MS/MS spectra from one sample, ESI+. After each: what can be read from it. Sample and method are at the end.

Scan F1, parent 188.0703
strong (>30%): 146.0595 [C9H8NO+]
medium (5-30%): 144.0807 [C10H10N+] 90.8891 126.8583 126.8329 90.9099 90.8627 126.9094 126.9537 53.0817 90.9344 70.9210
weak (<5%): 160.0754 [C10H10NO+] 76.9193 143.0314 51.9216 90.9407 90.9600 126.9763 90.9151 156.9761 90.9660
Result: Ion formula C11H10NO2+; adduct and structure open. RT 263 s.

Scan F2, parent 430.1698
strong (>30%): 219.1012 [C13H15O3+] 191.1064 [C12H15O2+] 254.1382 [C13H20NO4+] 237.1115 [C13H17O4+]
medium (5-30%): 395.1321 [C19H23O9+] 377.1225 [C19H21O8+] 200.7881 262.8390 191.7734 126.8723 360.0256 343.2963 143.0373 307.6910 126.8598 342.0178 313.3431 126.9154 126.8385 331.1149 199.8947
weak (<5%): 313.2811 126.9031 353.2082 126.8959 126.9576 156.9847 341.7442
Result: Ion formula C19H28NO10+; adduct and structure open. RT 388 s.

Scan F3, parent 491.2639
strong (>30%): 315.2313 [C21H31O2+] 297.2208 [C21H29O+]
medium (5-30%): 473.2522 [C27H37O7+] 279.2103 [C21H27+] 341.6639 467.2674 215.1423 [C15H19O+]
weak (<5%): 269.2249 [C20H29+] 200.7904 343.2996 455.2374 262.8383
Result: Ion formula C27H39O8+; adduct and structure open. RT 390 s.

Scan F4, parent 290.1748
strong (>30%): 137.0594 [C8H9O2+] 154.1222 [C9H16NO+]
medium (5-30%): 205.0855 [C12H13O3+] 163.0751 [C10H11O2+] 86.0959 [C5H12N+] 112.0753 [C6H10NO+] 143.0376 200.7940 230.1211 90.8789 126.9315 262.8299 191.7745 90.9236 126.8727 70.9213 90.9051 90.9488 199.8914 126.8403 126.8498 126.8298 90.9738 126.8861 90.9995 126.9955 90.8990 168.2106
Result: Ion formula C17H24NO3+; adduct and structure open. RT 409 s.

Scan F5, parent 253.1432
strong (>30%): 235.1324 [C14H19O3+]
medium (5-30%): 137.0592 [C8H9O2+] 235.1696 200.7919 191.7698 98.9840 90.9205 126.8517 90.9456 126.9257 90.8733 70.9212 126.8941 126.9080 199.9011 143.0358 126.8626 176.9884 90.9295 90.8630 174.9930 90.8942 90.9705 126.9515 90.9957 217.1565 126.8395
weak (<5%): 126.9615
Result: Ion formula C14H21O4+; adduct and structure open. RT 413 s.

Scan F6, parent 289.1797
strong (>30%): 163.0748 [C10H11O2+] 271.1688 [C18H23O2+] 191.1061 [C12H15O2+] 151.0748 [C9H11O2+] 193.0856 [C11H13O3+] 189.0906 [C12H13O2+]
medium (5-30%): 175.0750 [C11H11O2+] 90.9068 200.7949 262.8278 90.8675 199.8991 151.1119 [C10H15O+] 189.7988 126.9424 126.8384 126.9083 177.0920 126.8895 126.9541 156.9695 126.8778 143.0242 90.8995 126.9743 126.9317 189.8741 90.8761
Result: Ion formula C18H25O3+; adduct and structure open. RT 487 s.

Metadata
Organism: Homo sapiens
Instrument: LTQ Orbitrap
Time: 360 min
Method: positive ionization, DDA, LTQ Orbitrap
Material: urine
Treatment: blueberry (Vaccinium corymbosum) supplement
Project: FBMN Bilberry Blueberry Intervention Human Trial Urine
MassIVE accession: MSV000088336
